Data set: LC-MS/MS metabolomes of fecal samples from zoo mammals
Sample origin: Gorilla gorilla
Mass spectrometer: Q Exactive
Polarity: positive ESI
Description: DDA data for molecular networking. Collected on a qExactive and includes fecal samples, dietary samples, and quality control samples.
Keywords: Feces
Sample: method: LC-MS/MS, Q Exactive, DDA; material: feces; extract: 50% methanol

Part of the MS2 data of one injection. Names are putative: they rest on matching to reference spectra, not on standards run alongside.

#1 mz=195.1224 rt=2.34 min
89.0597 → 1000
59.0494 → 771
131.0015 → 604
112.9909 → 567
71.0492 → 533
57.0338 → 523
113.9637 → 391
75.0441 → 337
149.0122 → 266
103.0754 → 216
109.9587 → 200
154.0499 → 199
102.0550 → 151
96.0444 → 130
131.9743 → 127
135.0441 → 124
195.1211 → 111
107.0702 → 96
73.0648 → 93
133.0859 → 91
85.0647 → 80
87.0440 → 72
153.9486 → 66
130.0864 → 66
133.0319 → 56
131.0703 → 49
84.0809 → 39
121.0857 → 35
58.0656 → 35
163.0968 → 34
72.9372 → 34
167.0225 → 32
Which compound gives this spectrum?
C8H19O5+; most likely C8H18O5 as [M+H]+. No structure assigned. Estimated probability 0.96.
Ranked candidates for C8H18O5 [M+H]+: 3-(2,3-dimethoxypropoxy)propane-1,2-diol, COCC(COCC(O)CO)OC, p=0.14 | 3-(3-hydroxy-2-methoxypropoxy)-2-methoxypropan-1-ol, COC(CO)COCC(CO)OC, p=0.05 | 1-(2-hydroxy-3-methoxypropoxy)-3-methoxypropan-2-ol, COCC(O)COCC(O)COC, p=0.04 | 2-(1-hydroxy-3-methoxypropan-2-yl)oxy-3-methoxypropan-1-ol, COCC(CO)OC(CO)COC, p=0.03 | 3-(1,3-dimethoxypropan-2-yloxy)propane-1,2-diol, COCC(COC)OCC(O)CO, p=0.03 | none of these, p=0.71
Annotated peaks: m/z 57.0338 C3H5O+ | m/z 59.0494 C3H7O+ | m/z 71.0492 C4H7O+ | m/z 73.0648 C4H9O+ | m/z 75.0441 C3H7O2+ | m/z 85.0647 C5H9O+ | m/z 87.0440 C4H7O2+ | m/z 89.0597 C4H9O2+ | m/z 103.0754 C5H11O2+ loss of C3H8O3 | m/z 107.0702 C4H11O3+ loss of C4H8O2 | m/z 131.0703 C6H11O3+ loss of C2H8O2 | m/z 133.0859 C6H13O3+ loss of C2H6O2 | m/z 195.1211 C8H19O5+ precursor

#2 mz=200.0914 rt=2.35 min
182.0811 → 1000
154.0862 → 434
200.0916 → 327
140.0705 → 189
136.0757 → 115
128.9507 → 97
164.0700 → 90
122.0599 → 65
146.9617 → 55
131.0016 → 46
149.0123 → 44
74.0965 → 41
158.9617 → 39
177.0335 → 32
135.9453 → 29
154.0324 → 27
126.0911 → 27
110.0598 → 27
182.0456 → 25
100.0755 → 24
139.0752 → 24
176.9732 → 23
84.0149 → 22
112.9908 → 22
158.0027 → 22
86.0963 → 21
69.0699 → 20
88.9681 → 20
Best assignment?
Ion formula C9H14NO4+; adduct and structure open. Estimated probability 0.96.
Annotated peaks: m/z 122.0599 C7H8NO+ loss of C2H6O3 | m/z 136.0757 C8H10NO+ loss of CH2O2 + H2O | m/z 140.0705 C7H10NO2+ loss of C2H4O2 | m/z 154.0862 C8H12NO2+ loss of CH2O2 | m/z 164.0700 C9H10NO2+ loss of 2 H2O | m/z 182.0811 C9H12NO3+ loss of H2O | m/z 200.0916 C9H14NO4+ precursor

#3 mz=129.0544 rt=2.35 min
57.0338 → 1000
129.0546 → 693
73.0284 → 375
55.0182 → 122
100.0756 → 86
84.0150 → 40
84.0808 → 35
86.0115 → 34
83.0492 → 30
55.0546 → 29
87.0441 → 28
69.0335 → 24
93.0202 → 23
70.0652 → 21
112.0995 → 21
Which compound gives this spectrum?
Ion formula C6H9O3+; adduct and structure open. Estimated probability 0.99.
Annotated peaks: m/z 55.0182 C3H3O+ loss of C3H6O2 | m/z 57.0338 C3H5O+ loss of C3H4O2 | m/z 73.0284 C3H5O2+ loss of C3H4O | m/z 129.0546 C6H9O3+ precursor

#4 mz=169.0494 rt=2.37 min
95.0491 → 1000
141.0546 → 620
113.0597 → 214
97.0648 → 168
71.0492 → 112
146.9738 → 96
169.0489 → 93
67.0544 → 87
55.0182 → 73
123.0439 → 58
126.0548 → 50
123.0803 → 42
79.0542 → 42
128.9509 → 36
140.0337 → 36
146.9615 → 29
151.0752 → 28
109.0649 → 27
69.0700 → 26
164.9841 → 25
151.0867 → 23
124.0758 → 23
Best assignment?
Ion formula C8H9O4+; adduct and structure open. Estimated probability 1.00.
Ranked candidates for C8H8O4 [M+H]+: Norcantharidin, O=C1OC(=O)C2C3CCC(O3)C12, p=0.35 | 8,10-dioxatricyclo[4.3.1.01,6]decane-7,9-dione, O=C1OC(=O)C23CCCCC12O3, p=0.04 | none of these, p=0.61
Annotated peaks: m/z 55.0182 C3H3O+ | m/z 67.0544 C5H7+ | m/z 71.0492 C4H7O+ loss of C4H2O3 | m/z 79.0542 C6H7+ loss of C2H2O4 | m/z 95.0491 C6H7O+ loss of C2H2O3 | m/z 97.0648 C6H9O+ loss of C2O3 | m/z 113.0597 C6H9O2+ loss of C2O2 | m/z 123.0439 C7H7O2+ loss of CH2O2 | m/z 141.0546 C7H9O3+ loss of CO | m/z 169.0489 C8H9O4+ precursor

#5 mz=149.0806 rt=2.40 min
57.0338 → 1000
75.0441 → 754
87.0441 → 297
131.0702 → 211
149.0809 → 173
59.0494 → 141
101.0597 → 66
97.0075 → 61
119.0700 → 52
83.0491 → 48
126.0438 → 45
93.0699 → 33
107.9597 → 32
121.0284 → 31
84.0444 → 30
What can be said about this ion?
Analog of Ethylene glycol diglycidyl ether (C(COCC1CO1)OCC1CO1); mass difference -26.0157, -C2H2. (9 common, 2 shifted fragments) Ion C6H13O4+, neutral C6H12O4. The formula is firmer than the structure.
Annotated peaks: m/z 57.0338 C3H5O+ loss of C3H8O3 | m/z 59.0494 C3H7O+ loss of C3H6O3 | m/z 75.0441 C3H7O2+ loss of C3H6O2 | m/z 83.0491 C5H7O+ loss of CH6O3 | m/z 87.0441 C4H7O2+ loss of C2H6O2 | m/z 101.0597 C5H9O2+ loss of CH4O2 | m/z 119.0700 C5H11O3+ loss of CH2O | m/z 131.0702 C6H11O3+ loss of H2O | m/z 149.0809 C6H13O4+ precursor

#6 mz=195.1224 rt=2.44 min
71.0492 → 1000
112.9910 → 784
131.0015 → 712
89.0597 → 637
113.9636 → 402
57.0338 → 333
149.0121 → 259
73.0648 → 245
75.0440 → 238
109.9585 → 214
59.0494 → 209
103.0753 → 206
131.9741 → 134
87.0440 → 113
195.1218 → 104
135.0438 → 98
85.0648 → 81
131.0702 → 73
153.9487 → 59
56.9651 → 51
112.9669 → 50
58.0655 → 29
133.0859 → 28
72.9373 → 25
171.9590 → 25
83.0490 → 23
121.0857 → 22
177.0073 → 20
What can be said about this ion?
C8H19O5+; most likely C8H18O5 as [M+H]+. No structure assigned. Estimated probability 0.97.
Ranked candidates for C8H18O5 [M+H]+: 3-(2,3-dimethoxypropoxy)propane-1,2-diol, COCC(COCC(O)CO)OC, p=0.14 | 3-(3-hydroxy-2-methoxypropoxy)-2-methoxypropan-1-ol, COC(CO)COCC(CO)OC, p=0.05 | 1-(2-hydroxy-3-methoxypropoxy)-3-methoxypropan-2-ol, COCC(O)COCC(O)COC, p=0.04 | 2-(1-hydroxy-3-methoxypropan-2-yl)oxy-3-methoxypropan-1-ol, COCC(CO)OC(CO)COC, p=0.03 | 3-(1,3-dimethoxypropan-2-yloxy)propane-1,2-diol, COCC(COC)OCC(O)CO, p=0.03 | none of these, p=0.71
Annotated peaks: m/z 57.0338 C3H5O+ | m/z 59.0494 C3H7O+ | m/z 71.0492 C4H7O+ | m/z 73.0648 C4H9O+ | m/z 75.0440 C3H7O2+ | m/z 85.0648 C5H9O+ | m/z 87.0440 C4H7O2+ | m/z 89.0597 C4H9O2+ | m/z 103.0753 C5H11O2+ loss of C3H8O3 | m/z 131.0702 C6H11O3+ loss of C2H8O2 | m/z 195.1218 C8H19O5+ precursor

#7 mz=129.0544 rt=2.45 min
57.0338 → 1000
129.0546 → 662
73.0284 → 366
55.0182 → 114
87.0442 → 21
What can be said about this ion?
Ion formula C6H9O3+; adduct and structure open. Estimated probability 0.99.
Annotated peaks: m/z 55.0182 C3H3O+ loss of C3H6O2 | m/z 57.0338 C3H5O+ loss of C3H4O2 | m/z 73.0284 C3H5O2+ loss of C3H4O | m/z 129.0546 C6H9O3+ precursor

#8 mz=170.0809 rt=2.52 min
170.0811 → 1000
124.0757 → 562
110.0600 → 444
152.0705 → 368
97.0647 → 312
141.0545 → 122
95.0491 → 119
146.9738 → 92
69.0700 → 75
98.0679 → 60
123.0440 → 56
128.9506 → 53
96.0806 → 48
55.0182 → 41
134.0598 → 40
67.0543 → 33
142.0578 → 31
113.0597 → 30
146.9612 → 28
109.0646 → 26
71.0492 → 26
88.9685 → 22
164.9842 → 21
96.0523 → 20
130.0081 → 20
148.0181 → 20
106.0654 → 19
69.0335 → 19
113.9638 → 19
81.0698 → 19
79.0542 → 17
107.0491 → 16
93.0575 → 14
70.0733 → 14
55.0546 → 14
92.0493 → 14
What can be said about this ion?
Ion formula C8H12NO3+; adduct and structure open. Estimated probability 0.98.
Annotated peaks: m/z 55.0182 C3H3O+ | m/z 67.0543 C5H7+ | m/z 69.0700 C5H9+ | m/z 71.0492 C4H7O+ loss of C4H5NO2 | m/z 95.0491 C6H7O+ loss of C2H5NO2 | m/z 96.0806 C6H10N+ loss of C2H2O3 | m/z 97.0647 C6H9O+ loss of C2H3NO2 | m/z 109.0646 C7H9O+ loss of CH3NO2 | m/z 110.0600 C6H8NO+ loss of C2H4O2 | m/z 113.0597 C6H9O2+ loss of C2H3NO | m/z 123.0440 C7H7O2+ loss of CH5NO | m/z 124.0757 C7H10NO+ loss of CH2O2 | m/z 134.0598 C8H8NO+ loss of 2 H2O | m/z 141.0545 C7H9O3+ loss of CH3N | m/z 152.0705 C8H10NO2+ loss of H2O | m/z 170.0811 C8H12NO3+ precursor

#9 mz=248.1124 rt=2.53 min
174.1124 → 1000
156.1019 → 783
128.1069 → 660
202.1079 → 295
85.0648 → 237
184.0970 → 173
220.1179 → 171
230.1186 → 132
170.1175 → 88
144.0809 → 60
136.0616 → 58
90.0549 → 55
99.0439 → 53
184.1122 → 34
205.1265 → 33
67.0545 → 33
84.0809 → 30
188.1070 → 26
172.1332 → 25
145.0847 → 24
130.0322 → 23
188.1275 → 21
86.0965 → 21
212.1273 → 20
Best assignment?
C10H18NO6+; most likely C10H17NO6 as [M+H]+. No structure assigned. Class: Carboxylic acids and derivatives. Estimated probability 0.97.
Annotated peaks: m/z 85.0648 C5H9O+ | m/z 90.0549 C3H8NO2+ | m/z 99.0439 C5H7O2+ | m/z 128.1069 C7H14NO+ | m/z 156.1019 C8H14NO2+ loss of C2H4O4 | m/z 170.1175 C9H16NO2+ loss of CH2O4 | m/z 174.1124 C8H16NO3+ loss of C2H2O3 | m/z 184.0970 C9H14NO3+ loss of CH2O2 + H2O | m/z 202.1079 C9H16NO4+ loss of CH2O2 | m/z 220.1179 C9H18NO5+ loss of CO

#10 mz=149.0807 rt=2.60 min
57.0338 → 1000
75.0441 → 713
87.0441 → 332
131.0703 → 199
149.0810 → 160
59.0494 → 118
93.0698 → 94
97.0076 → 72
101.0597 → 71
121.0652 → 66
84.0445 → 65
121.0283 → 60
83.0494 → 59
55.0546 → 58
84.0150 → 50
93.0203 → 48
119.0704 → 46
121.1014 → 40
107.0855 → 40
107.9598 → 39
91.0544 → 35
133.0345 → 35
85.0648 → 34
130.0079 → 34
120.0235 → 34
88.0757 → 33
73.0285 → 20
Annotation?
Ion formula C6H13O4+; adduct and structure open. Estimated probability 0.99.
Annotated peaks: m/z 55.0546 C4H7+ loss of C2H6O4 | m/z 57.0338 C3H5O+ loss of C3H8O3 | m/z 59.0494 C3H7O+ loss of C3H6O3 | m/z 75.0441 C3H7O2+ loss of C3H6O2 | m/z 83.0494 C5H7O+ loss of CH6O3 | m/z 87.0441 C4H7O2+ loss of C2H6O2 | m/z 101.0597 C5H9O2+ loss of CH4O2 | m/z 119.0704 C5H11O3+ loss of CH2O | m/z 131.0703 C6H11O3+ loss of H2O | m/z 149.0810 C6H13O4+ precursor

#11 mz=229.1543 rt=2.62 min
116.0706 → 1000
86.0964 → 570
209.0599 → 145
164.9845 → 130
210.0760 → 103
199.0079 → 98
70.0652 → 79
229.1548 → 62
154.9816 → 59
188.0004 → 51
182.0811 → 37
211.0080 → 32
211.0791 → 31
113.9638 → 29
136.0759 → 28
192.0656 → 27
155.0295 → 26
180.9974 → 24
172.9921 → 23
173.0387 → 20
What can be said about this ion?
C11H21N2O3+; most likely C11H20N2O3 as [M+H]+. No structure assigned. Class: Carboxylic acids and derivatives. Estimated probability 0.99.
Ranked candidates for C11H20N2O3 [M+H]+: Leucylproline, CC(C)CC(N)C(=O)N1CCCC1C(=O)O, p=0.18 | H-Ile-Pro-OH, CCC(C)C(N)C(=O)N1CCCC1C(=O)O, p=0.12 | none of these, p=0.70
Annotated peaks: m/z 70.0652 C4H8N+ | m/z 86.0964 C5H12N+ | m/z 116.0706 C5H10NO2+ | m/z 229.1548 C11H21N2O3+ precursor

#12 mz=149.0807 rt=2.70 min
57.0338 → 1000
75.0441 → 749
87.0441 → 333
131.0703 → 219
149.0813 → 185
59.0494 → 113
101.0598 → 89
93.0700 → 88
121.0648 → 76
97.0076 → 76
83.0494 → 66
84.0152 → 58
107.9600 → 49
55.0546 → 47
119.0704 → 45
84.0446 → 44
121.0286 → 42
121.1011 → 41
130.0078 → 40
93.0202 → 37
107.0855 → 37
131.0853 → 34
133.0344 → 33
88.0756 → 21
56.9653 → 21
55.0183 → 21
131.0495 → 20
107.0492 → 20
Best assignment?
Ion formula C6H13O4+; adduct and structure open. Estimated probability 0.99.
Annotated peaks: m/z 55.0546 C4H7+ loss of C2H6O4 | m/z 57.0338 C3H5O+ loss of C3H8O3 | m/z 59.0494 C3H7O+ loss of C3H6O3 | m/z 75.0441 C3H7O2+ loss of C3H6O2 | m/z 83.0494 C5H7O+ loss of CH6O3 | m/z 87.0441 C4H7O2+ loss of C2H6O2 | m/z 101.0598 C5H9O2+ loss of CH4O2 | m/z 119.0704 C5H11O3+ loss of CH2O | m/z 131.0703 C6H11O3+ loss of H2O | m/z 149.0813 C6H13O4+ precursor

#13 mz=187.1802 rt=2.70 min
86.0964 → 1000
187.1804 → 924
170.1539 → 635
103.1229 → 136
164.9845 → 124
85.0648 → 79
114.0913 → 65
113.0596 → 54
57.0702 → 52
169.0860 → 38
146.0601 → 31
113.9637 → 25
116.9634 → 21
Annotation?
C10H23N2O+; most likely C10H22N2O as [M+H]+. No structure assigned. Class: Carboximidic acids and derivatives. Estimated probability 0.99.
Annotated peaks: m/z 57.0702 C4H9+ | m/z 85.0648 C5H9O+ | m/z 86.0964 C5H12N+ | m/z 103.1229 C5H15N2+ loss of C5H8O | m/z 114.0913 C6H12NO+ loss of C4H11N | m/z 170.1539 C10H20NO+ loss of NH3 | m/z 187.1804 C10H23N2O+ precursor

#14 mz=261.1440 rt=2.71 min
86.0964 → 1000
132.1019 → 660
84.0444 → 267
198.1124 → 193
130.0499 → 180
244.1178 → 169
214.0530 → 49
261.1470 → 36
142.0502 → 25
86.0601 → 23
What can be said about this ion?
[M+H]+ of gamma-Glutamylleucine (C11H20N2O5); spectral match. CC(C)CC(NC(=O)CCC(N)C(=O)O)C(=O)O Regioisomers cannot be ruled out by MS2. Belongs to Organic acids and derivatives / Carboxylic acids and derivatives.
Annotated peaks: m/z 84.0444 C4H6NO+ | m/z 86.0601 C4H8NO+ | m/z 86.0964 C5H12N+ | m/z 130.0499 C5H8NO3+ | m/z 132.1019 C6H14NO2+ | m/z 142.0502 C6H8NO3+ | m/z 198.1124 C10H16NO3+ loss of CH5NO2 | m/z 244.1178 C11H18NO5+ loss of NH3 | m/z 261.1470 C11H21N2O5+ precursor

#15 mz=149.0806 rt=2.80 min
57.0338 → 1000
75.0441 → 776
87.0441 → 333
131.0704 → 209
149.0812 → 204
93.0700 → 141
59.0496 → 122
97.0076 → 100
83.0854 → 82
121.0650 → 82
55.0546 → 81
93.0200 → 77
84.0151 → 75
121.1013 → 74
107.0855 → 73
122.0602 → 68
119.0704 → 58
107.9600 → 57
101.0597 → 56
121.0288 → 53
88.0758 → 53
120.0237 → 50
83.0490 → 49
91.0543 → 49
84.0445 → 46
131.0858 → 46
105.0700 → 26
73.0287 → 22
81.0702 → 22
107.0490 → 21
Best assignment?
Ion formula C6H13O4+; adduct and structure open. Estimated probability 0.99.
Annotated peaks: m/z 55.0546 C4H7+ loss of C2H6O4 | m/z 57.0338 C3H5O+ loss of C3H8O3 | m/z 59.0496 C3H7O+ loss of C3H6O3 | m/z 75.0441 C3H7O2+ loss of C3H6O2 | m/z 83.0490 C5H7O+ loss of CH6O3 | m/z 87.0441 C4H7O2+ loss of C2H6O2 | m/z 101.0597 C5H9O2+ loss of CH4O2 | m/z 119.0704 C5H11O3+ loss of CH2O | m/z 131.0704 C6H11O3+ loss of H2O | m/z 149.0812 C6H13O4+ precursor

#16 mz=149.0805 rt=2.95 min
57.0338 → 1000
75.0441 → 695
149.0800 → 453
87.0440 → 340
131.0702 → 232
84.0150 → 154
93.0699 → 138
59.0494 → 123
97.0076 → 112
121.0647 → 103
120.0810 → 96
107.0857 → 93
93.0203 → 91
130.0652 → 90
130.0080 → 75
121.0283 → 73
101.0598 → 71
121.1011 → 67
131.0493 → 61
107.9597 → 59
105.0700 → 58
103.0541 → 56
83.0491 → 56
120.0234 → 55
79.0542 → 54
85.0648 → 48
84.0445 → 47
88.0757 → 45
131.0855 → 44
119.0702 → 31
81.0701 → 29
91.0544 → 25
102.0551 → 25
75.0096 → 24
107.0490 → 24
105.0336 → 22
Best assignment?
Ion formula C6H13O4+; adduct and structure open. Estimated probability 0.99.
Annotated peaks: m/z 57.0338 C3H5O+ loss of C3H8O3 | m/z 59.0494 C3H7O+ loss of C3H6O3 | m/z 75.0441 C3H7O2+ loss of C3H6O2 | m/z 83.0491 C5H7O+ loss of CH6O3 | m/z 85.0648 C5H9O+ loss of CH2O2 + H2O | m/z 87.0440 C4H7O2+ loss of C2H6O2 | m/z 101.0598 C5H9O2+ loss of CH4O2 | m/z 131.0702 C6H11O3+ loss of H2O | m/z 149.0800 C6H13O4+ precursor

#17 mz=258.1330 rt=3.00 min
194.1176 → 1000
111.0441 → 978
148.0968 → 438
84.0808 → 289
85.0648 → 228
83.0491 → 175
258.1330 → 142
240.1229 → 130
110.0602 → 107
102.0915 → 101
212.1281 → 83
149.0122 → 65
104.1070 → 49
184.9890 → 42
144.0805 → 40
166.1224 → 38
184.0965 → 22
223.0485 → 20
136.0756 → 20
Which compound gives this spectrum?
C12H20NO5+; most likely C12H19NO5 as [M+H]+. No structure assigned. Class: Carboxylic acids and derivatives. Estimated probability 0.94.
Ranked candidates for C12H19NO5 [M+H]+: CC(CCO)C(NCc1ccc(CO)o1)C(=O)O (in silico), p=0.10 | none of these, p=0.90
Annotated peaks: m/z 83.0491 C5H7O+ | m/z 84.0808 C5H10N+ | m/z 85.0648 C5H9O+ | m/z 102.0915 C5H12NO+ | m/z 104.1070 C5H14NO+ | m/z 110.0602 C6H8NO+ | m/z 111.0441 C6H7O2+ | m/z 144.0805 C10H10N+ | m/z 148.0968 C6H14NO3+ | m/z 194.1176 C11H16NO2+ loss of CH2O2 + H2O | m/z 212.1281 C11H18NO3+ loss of CH2O2 | m/z 240.1229 C12H18NO4+ loss of H2O | m/z 258.1330 C12H20NO5+ precursor

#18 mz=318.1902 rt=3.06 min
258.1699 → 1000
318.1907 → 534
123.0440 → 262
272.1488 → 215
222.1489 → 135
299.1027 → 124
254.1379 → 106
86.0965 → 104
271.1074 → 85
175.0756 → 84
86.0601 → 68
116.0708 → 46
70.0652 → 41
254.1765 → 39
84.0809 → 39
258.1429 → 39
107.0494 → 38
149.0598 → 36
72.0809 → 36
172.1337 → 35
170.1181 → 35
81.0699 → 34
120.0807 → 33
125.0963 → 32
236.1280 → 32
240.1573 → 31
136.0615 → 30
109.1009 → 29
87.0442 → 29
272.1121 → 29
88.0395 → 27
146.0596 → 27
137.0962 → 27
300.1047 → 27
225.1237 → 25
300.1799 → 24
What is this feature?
Best ion formula, uncertain: C15H28NO6+. Estimated probability 0.57.
Annotated peaks: m/z 70.0652 C4H8N+ | m/z 86.0601 C4H8NO+ | m/z 86.0965 C5H12N+ | m/z 116.0708 C5H10NO2+ | m/z 123.0440 C7H7O2+ | m/z 222.1489 C13H20NO2+ loss of C2H8O4 | m/z 254.1379 C13H20NO4+ loss of C2H8O2 | m/z 258.1699 C13H24NO4+ loss of C2H4O2 | m/z 272.1488 C13H22NO5+ loss of C2H6O | m/z 318.1907 C15H28NO6+ precursor
